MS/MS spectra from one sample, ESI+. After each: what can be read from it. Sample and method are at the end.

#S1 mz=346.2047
Vs above 50% of base peak:
176.074 [C7H14NO2S+], 194.085 [C7H16NO3S+], 346.205 [C17H32NO4S+ (precursor)]
S 15-50%:
110.060 [C6H8NO+], 128.071 [C6H10NO2+], 158.064 [C7H12NOS+], 298.202 [C16H28NO4+ loss of CH4S], 328.195 [C17H30NO3S+ loss of H2O]
M 4-15%:
93.070 [C7H9+], 107.086 [C8H11+], 135.080 [C9H11O+], 135.117 [C10H15+], 136.084, 159.048 [C7H11O2S+], 235.116 [C14H19OS+]
W below 4%:
111.044, 129.055, 280.191, 297.135
Best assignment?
Tentative composition C17H32NO4S+. RT = 487 s

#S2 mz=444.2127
Vs above 50% of base peak:
234.113 [C13H16NO3+]
S 15-50%:
173.096 [C12H13O+], 427.187 [C23H27N2O6+ loss of NH3]
M 4-15%:
135.080 [C9H11O+], 161.096 [C11H13O+]
W below 4%:
100.039, 147.081
What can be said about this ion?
Composition C23H30N3O6+; not identified further. Class: Benzene and substituted derivatives. RT = 487 s

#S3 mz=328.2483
Vs above 50% of base peak:
135.080 [C9H11O+], 158.118 [C8H16NO2+], 328.250 [C18H34NO4+ (precursor)]
S 15-50%:
95.086 [C7H11+], 123.080 [C8H11O+], 140.107 [C8H14NO+], 141.091 [C8H13O2+], 176.128 [C8H18NO3+], 234.113
M 4-15%:
81.070 [C6H9+], 98.060 [C5H8NO+], 98.096 [C6H12N+], 99.080 [C6H11O+], 107.049 [C7H7O+], 112.112 [C7H14N+], 116.107 [C6H14NO+], 135.116 [C10H15+], 173.096 [C12H13O+], 311.221 [C18H31O4+ loss of NH3]
W below 4%:
84.044, 107.086, 293.175
Identity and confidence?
Composition C18H34NO4+; not identified further. RT = 488 s

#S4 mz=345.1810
Vs above 50% of base peak:
135.080 [C9H11O+]
S 15-50%:
234.113 [C13H16NO3+]
M 4-15%:
107.049 [C7H7O+], 173.096 [C12H13O+], 299.164, 327.159
W below 4%:
147.080, 161.096, 285.149, 327.122
What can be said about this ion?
Composition C19H25N2O4+; not identified further. RT = 490 s

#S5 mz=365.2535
Vs above 50% of base peak:
89.060 [C4H9O2+], 121.101 [C9H13+], 139.112 [C9H15O+], 183.138 [C11H19O2+]
S 15-50%:
81.070 [C6H9+], 83.049 [C5H7O+], 93.070 [C7H9+], 95.086 [C7H11+], 97.065 [C6H9O+], 107.086 [C8H11+], 109.065 [C7H9O+], 119.086 [C9H11+], 133.086 [C6H13O3+], 133.101 [C10H13+], 145.101, 159.117 [C12H15+], 269.154, 287.164, 301.180, 319.191, 329.175, 347.185
Identity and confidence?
Likely formula C18H36O7 ([M+H]+, ion C18H37O7+). RT = 490 s

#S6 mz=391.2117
Vs above 50% of base peak:
149.023 [C8H5O3+]
S 15-50%:
327.196 [C21H27O3+ loss of CH2O2 + H2O], 373.201 [C22H29O5+ loss of H2O], 391.213 [C22H31O6+ (precursor)]
M 4-15%:
93.070 [C7H9+], 95.085 [C7H11+], 107.086 [C8H11+], 109.065 [C7H9O+], 109.101 [C8H13+], 119.086 [C9H11+], 121.101 [C9H13+], 133.101 [C10H13+], 145.101, 159.117 [C12H15+], 167.034 [C8H7O4+], 173.096 [C12H13O+], 285.149 [C18H21O3+], 309.185 [C21H25O2+ loss of CH6O4], 313.143 [C19H21O4+ loss of C3H10O2], 313.180 [C20H25O3+ loss of C2H6O3], 345.206 [C21H29O4+ loss of CH2O2], 355.190 [C22H27O4+ loss of 2 H2O]
What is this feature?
Composition C22H31O6+; not identified further. RT = 496 s

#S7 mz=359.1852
Vs above 50% of base peak:
359.184 [C21H27O5+ (precursor)]
S 15-50%:
81.070 [C6H9+], 95.086 [C7H11+], 107.085 [C8H11+], 109.065 [C7H9O+], 109.101 [C8H13+], 119.086 [C9H11+], 121.101 [C9H13+], 133.101 [C10H13+], 145.101, 157.101 [C12H13+], 220.984, 253.159 [C18H21O+], 281.154 [C19H21O2+ loss of C2H6O3], 295.170 [C20H23O2+ loss of CH2O2 + H2O], 299.165 [C19H23O3+ loss of C2H4O2], 299.902, 313.180 [C20H25O3+ loss of CH2O2], 313.216, 327.159 [C20H23O4+ loss of CH4O], 341.175 [C21H25O4+ loss of H2O], 341.211
Identity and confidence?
Composition C21H27O5+; not identified further. RT = 496 s

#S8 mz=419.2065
Vs above 50% of base peak:
419.205 [C23H31O7+ (precursor)]
S 15-50%:
81.070 [C6H9+], 93.070 [C7H9+], 95.049 [C6H7O+], 95.086 [C7H11+], 105.070 [C8H9+], 107.086 [C8H11+], 109.065 [C7H9O+], 109.101 [C8H13+], 119.086 [C9H11+], 121.101 [C9H13+], 123.080 [C8H11O+], 133.101 [C10H13+], 135.080 [C9H11O+], 145.101, 157.101 [C12H13+], 159.117 [C12H15+], 171.117 [C13H15+], 323.164 [C21H23O3+ loss of C2H8O4], 341.175 [C21H25O4+ loss of C2H6O3], 401.188, 401.242
Annotation?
Likely formula C23H30O7 ([M+H]+, ion C23H31O7+). RT = 498 s

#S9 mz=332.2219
Vs above 50% of base peak:
85.065 [C5H9O+], 248.165 [C15H22NO2+ loss of C5H8O], 332.223 [C20H30NO3+ (precursor)]
M 4-15%:
230.154 [C15H20NO+], 314.212 [C20H28NO2+ loss of H2O]
W below 4%:
265.144, 286.186, 314.181
What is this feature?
Composition C20H30NO3+; not identified further. RT = 501 s

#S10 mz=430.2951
Vs above 50% of base peak:
96.081 [C6H10N+], 112.076 [C6H10NO+], 430.295 [C26H40NO4+ (precursor)]
S 15-50%:
93.070 [C7H9+], 95.049 [C6H7O+], 109.065 [C7H9O+]
M 4-15%:
81.034 [C5H5O+], 81.070 [C6H9+], 94.065 [C6H8N+], 95.086 [C7H11+], 105.070 [C8H9+], 107.085 [C8H11+], 109.101 [C8H13+], 119.086 [C9H11+], 121.065 [C8H9O+], 121.101 [C9H13+], 124.076 [C7H10NO+], 126.091 [C7H12NO+], 133.101 [C10H13+], 135.080 [C9H11O+], 145.101, 147.117 [C11H15+]
What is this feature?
Composition C26H40NO4+; not identified further. RT = 503 s

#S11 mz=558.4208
Vs above 50% of base peak:
89.060 [C4H9O2+], 117.091 [C6H13O2+], 139.112 [C9H15O+]
S 15-50%:
121.101 [C9H13+], 133.086 [C6H13O3+], 171.138 [C10H19O2+], 175.133 [C9H19O3+], 177.112 [C8H17O4+], 183.138 [C11H19O2+]
M 4-15%:
81.070 [C6H9+], 87.044 [C4H7O2+], 93.070 [C7H9+], 95.086 [C7H11+], 97.065 [C6H9O+], 97.101 [C7H13+], 99.081 [C6H11O+], 111.117 [C8H15+], 115.075 [C6H11O2+], 201.148 [C11H21O3+], 215.164 [C12H23O3+], 233.175 [C12H25O4+], 541.364
Annotation?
Likely formula C27H56O10 ([M+NH4]+, ion C27H60NO10+). Class: Organooxygen compounds. RT = 503 s

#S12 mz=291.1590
Vs above 50% of base peak:
273.149 [C17H21O3+ loss of H2O], 291.159 [C17H23O4+ (precursor)]
S 15-50%:
95.086 [C7H11+], 105.070 [C8H9+], 107.086 [C8H11+], 119.086 [C9H11+], 121.101 [C9H13+], 133.101 [C10H13+], 135.080 [C9H11O+], 145.101, 157.101 [C12H13+], 159.117 [C12H15+], 171.117 [C13H15+], 173.132 [C13H17+], 185.132 [C14H17+], 199.112 [C14H15O+ loss of C3H8O3], 213.127 [C15H17O+ loss of C2H6O3], 227.143 [C16H19O+ loss of CH2O2 + H2O], 231.102 [C14H15O3+ loss of C3H8O], 231.138 [C15H19O2+ loss of C2H4O2], 245.154 [C16H21O2+ loss of CH2O2], 273.185
Identity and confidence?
Composition C17H23O4+; not identified further. RT = 509 s

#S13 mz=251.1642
Vs above 50% of base peak:
191.143 [C13H19O+ loss of C2H4O2], 233.154 [C15H21O2+ loss of H2O], 251.165 [C15H23O3+ (precursor)]
S 15-50%:
95.086 [C7H11+], 105.070 [C8H9+], 107.086 [C8H11+], 119.086 [C9H11+], 121.101 [C9H13+], 131.086 [C10H11+], 133.101 [C10H13+], 135.080 [C9H11O+], 145.101, 147.117 [C11H15+], 149.096 [C10H13O+], 159.117 [C12H15+ loss of C3H8O3], 173.133 [C13H17+ loss of C2H6O3], 177.091 [C11H13O2+ loss of C4H10O], 187.148 [C14H19+ loss of CH2O2 + H2O], 191.107 [C12H15O2+ loss of C3H8O], 205.159 [C14H21O+ loss of CH2O2], 219.138 [C14H19O2+ loss of CH4O], 233.117
Annotation?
Likely formula C15H22O3 ([M+H]+, ion C15H23O3+). RT = 515 s

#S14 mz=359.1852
Vs above 50% of base peak:
359.184 [C21H27O5+ (precursor)]
S 15-50%:
95.086 [C7H11+], 107.086 [C8H11+], 119.086 [C9H11+], 121.101 [C9H13+], 133.101 [C10H13+], 145.101, 157.101 [C12H13+], 159.117 [C12H15+], 161.096 [C11H13O+], 173.096 [C12H13O+], 187.112 [C13H15O+], 253.159 [C18H21O+], 281.154 [C19H21O2+ loss of C2H6O3], 299.164 [C19H23O3+ loss of C2H4O2], 313.180 [C20H25O3+ loss of CH2O2], 341.175 [C21H25O4+ loss of H2O], 341.211
M 4-15%:
81.070 [C6H9+], 109.101 [C8H13+], 135.080 [C9H11O+], 171.117 [C13H15+]
What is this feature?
Composition C21H27O5+; not identified further. RT = 520 s

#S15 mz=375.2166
Vs above 50% of base peak:
357.207 [C22H29O4+ loss of H2O], 375.216 [C22H31O5+ (precursor)]
S 15-50%:
93.070 [C7H9+], 95.086 [C7H11+], 107.086 [C8H11+], 109.065 [C7H9O+], 109.101 [C8H13+], 119.086 [C9H11+], 121.101 [C9H13+], 133.101 [C10H13+], 135.081 [C9H11O+], 145.101, 159.117 [C12H15+], 161.096 [C11H13O+], 199.112 [C14H15O+], 269.154 [C18H21O2+], 297.149 [C19H21O3+ loss of C3H10O2], 297.185 [C20H25O2+ loss of C2H6O3], 311.201 [C21H27O2+ loss of CH2O2 + H2O], 329.174 [C20H25O4+ loss of C2H6O], 339.196 [C22H27O3+ loss of 2 H2O], 357.168
Annotation?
Composition C22H31O5+; not identified further. RT = 520 s

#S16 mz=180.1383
Vs above 50% of base peak:
180.138 [C11H18NO+ (precursor)]
S 15-50%:
124.076 [C7H10NO+ loss of C4H8]
M 4-15%:
97.991, 116.002, 137.084 [C8H11NO+•]
W below 4%:
93.070, 110.060 [C6H8NO+ loss of C5H10], 111.068, 134.012, 134.104, 136.076 [C8H10NO+ loss of C3H8], 138.091 [C8H12NO+ loss of C3H6], 138.128, 139.018
Best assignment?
Composition C11H18NO+; not identified further. RT = 521 s

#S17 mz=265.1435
Vs above 50% of base peak:
137.060 [C8H9O2+], 205.122 [C13H17O2+ loss of C2H4O2], 219.138 [C14H19O2+ loss of CH2O2], 247.133 [C15H19O3+ loss of H2O], 265.144 [C15H21O4+ (precursor)]
S 15-50%:
81.070 [C6H9+], 93.070 [C7H9+], 109.065 [C7H9O+], 111.081 [C7H11O+], 119.086 [C9H11+], 123.080 [C8H11O+], 127.075 [C7H11O2+], 135.080 [C9H11O+], 145.101, 159.117 [C12H15+], 177.128 [C12H17O+ loss of C3H4O3], 187.112 [C13H15O+ loss of C2H6O3], 191.107 [C12H15O2+ loss of C3H6O2], 201.127 [C14H17O+ loss of CH2O2 + H2O], 205.159, 233.118 [C14H17O3+ loss of CH4O], 247.170
Identity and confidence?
Composition C15H21O4+; not identified further. RT = 521 s

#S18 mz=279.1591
Vs above 50% of base peak:
145.101, 159.117 [C12H15+], 219.138 [C14H19O2+ loss of C2H4O2], 233.154 [C15H21O2+ loss of CH2O2], 261.149 [C16H21O3+ loss of H2O], 279.159 [C16H23O4+ (precursor)]
S 15-50%:
95.086 [C7H11+], 105.070 [C8H9+], 107.086 [C8H11+], 109.101 [C8H13+], 119.086 [C9H11+], 121.101 [C9H13+], 133.101 [C10H13+], 173.096 [C12H13O+], 173.132 [C13H17+], 187.112 [C13H15O+ loss of C3H8O3], 187.149 [C14H19+ loss of C2H4O4], 201.127 [C14H17O+ loss of C2H6O3], 205.123 [C13H17O2+ loss of C3H6O2], 219.102 [C13H15O3+ loss of C3H8O], 247.133 [C15H19O3+ loss of CH4O], 261.185
Annotation?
Composition C16H23O4+; not identified further. RT = 524 s

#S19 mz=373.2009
Vs above 50% of base peak:
373.200 [C22H29O5+ (precursor)]
S 15-50%:
95.086 [C7H11+], 119.086 [C9H11+], 309.185 [C21H25O2+ loss of CH2O2 + H2O], 327.196 [C21H27O3+ loss of CH2O2], 355.191 [C22H27O4+ loss of H2O], 355.262
M 4-15%:
81.070 [C6H9+], 93.070 [C7H9+], 105.070 [C8H9+], 107.086 [C8H11+], 121.101 [C9H13+], 133.101 [C10H13+], 145.101, 147.080 [C10H11O+], 157.101 [C12H13+], 159.117 [C12H15+], 295.133 [C19H19O3+ loss of C3H10O2], 295.170 [C20H23O2+ loss of C2H6O3], 313.180 [C20H25O3+ loss of C2H4O2], 337.179 [C22H25O3+ loss of 2 H2O], 355.152
Which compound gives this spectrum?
Composition C22H29O5+; not identified further. RT = 527 s

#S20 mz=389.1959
Vs above 50% of base peak:
389.194 [C22H29O6+ (precursor)]
S 15-50%:
81.070 [C6H9+], 93.070 [C7H9+], 95.086 [C7H11+], 105.070 [C8H9+], 107.085 [C8H11+], 109.065 [C7H9O+], 109.101 [C8H13+], 119.086 [C9H11+], 123.081 [C8H11O+], 133.101 [C10H13+], 135.081 [C9H11O+], 145.101, 157.101 [C12H13+], 159.117 [C12H15+], 171.117 [C13H15+], 311.165 [C20H23O3+ loss of C2H6O3], 325.180 [C21H25O3+ loss of CH2O2 + H2O], 343.190 [C21H27O4+ loss of CH2O2], 353.213, 371.185 [C22H27O5+ loss of H2O], 371.223
What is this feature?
Composition C22H29O6+; not identified further. RT = 528 s

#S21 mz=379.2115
Vs above 50% of base peak:
81.070 [C6H9+], 83.049 [C5H7O+], 93.070 [C7H9+], 95.086 [C7H11+], 105.070 [C8H9+], 107.086 [C8H11+], 109.101 [C8H13+], 119.085 [C9H11+], 121.101 [C9H13+], 133.101 [C10H13+], 135.117 [C10H15+], 145.101, 157.101 [C12H13+], 161.096 [C11H13O+], 171.116 [C13H15+], 173.096 [C12H13O+], 276.190, 283.169 [C19H23O2+ loss of C2H8O4], 301.180 [C19H25O3+ loss of C2H6O3], 329.175 [C20H25O4+ loss of CH6O2], 361.201 [C21H29O5+ loss of H2O], 379.214 [C21H31O6+ (precursor)]
Best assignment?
Likely formula C21H30O6 ([M+H]+, ion C21H31O6+). RT = 535 s

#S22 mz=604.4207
Vs above 50% of base peak:
572.395 [C34H54NO6+ loss of CH4O], 604.423 [C35H58NO7+ (precursor)]
S 15-50%:
114.055 [C5H8NO2+]
M 4-15%:
79.055 [C6H7+], 81.070 [C6H9+], 91.054 [C7H7+], 93.070 [C7H9+], 95.049 [C6H7O+], 95.086 [C7H11+], 96.045 [C5H6NO+], 105.070 [C8H9+], 107.085 [C8H11+], 109.101 [C8H13+], 119.086 [C9H11+], 121.101 [C9H13+], 131.085 [C10H11+], 132.066 [C5H10NO3+], 133.101 [C10H13+], 143.086 [C11H11+], 145.101, 157.101 [C12H13+], 274.274 [C16H36NO2+]
What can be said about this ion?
Composition C35H58NO7+; not identified further. RT = 536 s

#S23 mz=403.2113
Vs above 50% of base peak:
403.211 [C23H31O6+ (precursor)]
S 15-50%:
81.070 [C6H9+], 93.070 [C7H9+], 95.086 [C7H11+], 105.070 [C8H9+], 107.086 [C8H11+], 109.065 [C7H9O+], 109.101 [C8H13+], 119.085 [C9H11+], 121.101 [C9H13+], 123.080 [C8H11O+], 133.101 [C10H13+], 135.081 [C9H11O+], 145.101, 147.081 [C10H11O+], 149.096 [C10H13O+], 157.102 [C12H13+], 159.117 [C12H15+], 161.097 [C11H13O+], 171.117 [C13H15+], 385.201 [C23H29O5+ loss of H2O], 385.247
What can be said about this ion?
Composition C23H31O6+; not identified further. RT = 540 s

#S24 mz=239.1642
Vs above 50% of base peak:
239.164 [C14H23O3+ (precursor)]
S 15-50%:
85.065 [C5H9O+], 109.065 [C7H9O+], 123.080 [C8H11O+], 137.096 [C9H13O+], 151.075 [C9H11O2+ loss of C5H12O], 179.107 [C11H15O2+ loss of C3H8O], 193.122, 221.154 [C14H21O2+ loss of H2O]
M 4-15%:
89.060, 95.086 [C7H11+], 107.086 [C8H11+], 109.101 [C8H13+], 119.086 [C9H11+], 121.101 [C9H13+], 133.101 [C10H13+], 147.117 [C11H15+ loss of C3H8O3], 161.096 [C11H13O+ loss of C3H10O2], 161.132 [C12H17+ loss of C2H6O3], 165.091 [C10H13O2+ loss of C4H10O], 179.143 [C12H19O+ loss of C2H4O2], 193.159 [C13H21O+ loss of CH2O2]
Best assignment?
Level 3: related to the [M+H-H2O]+ ion of 5-hydroxyculmorin, CC1(C)C(O)CCC2(C)C3C(O)CC2(C)C(O)C31, with +O -CH2 (+1.9793 Da). Ion formula C14H23O3+. The formula is firmer than the structure. RT = 542 s

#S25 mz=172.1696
Vs above 50% of base peak:
172.170 [C10H22NO+ (precursor)]
S 15-50%:
88.076 [C4H10NO+ loss of C6H12]
M 4-15%:
102.091 [C5H12NO+ loss of C5H10]
W below 4%:
81.070, 83.086, 85.101 [C6H13+ loss of C4H9NO], 95.086, 100.076, 109.101 [C8H13+ loss of C2H9NO], 116.107 [C6H14NO+ loss of C4H8], 148.977
Which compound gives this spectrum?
Likely formula C10H21NO ([M+H]+, ion C10H22NO+). RT = 543 s.
Ranked candidates for C10H21NO [M+H]+: Decanamide, CCCCCCCCCC(N)=O, p=12%; N,N-Dimethyloctanamide, CCCCCCCC(=O)N(C)C, p=7%; other, p=81%

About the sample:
Source given for the study: environmental samples
Instrument: Q Exactive
Sample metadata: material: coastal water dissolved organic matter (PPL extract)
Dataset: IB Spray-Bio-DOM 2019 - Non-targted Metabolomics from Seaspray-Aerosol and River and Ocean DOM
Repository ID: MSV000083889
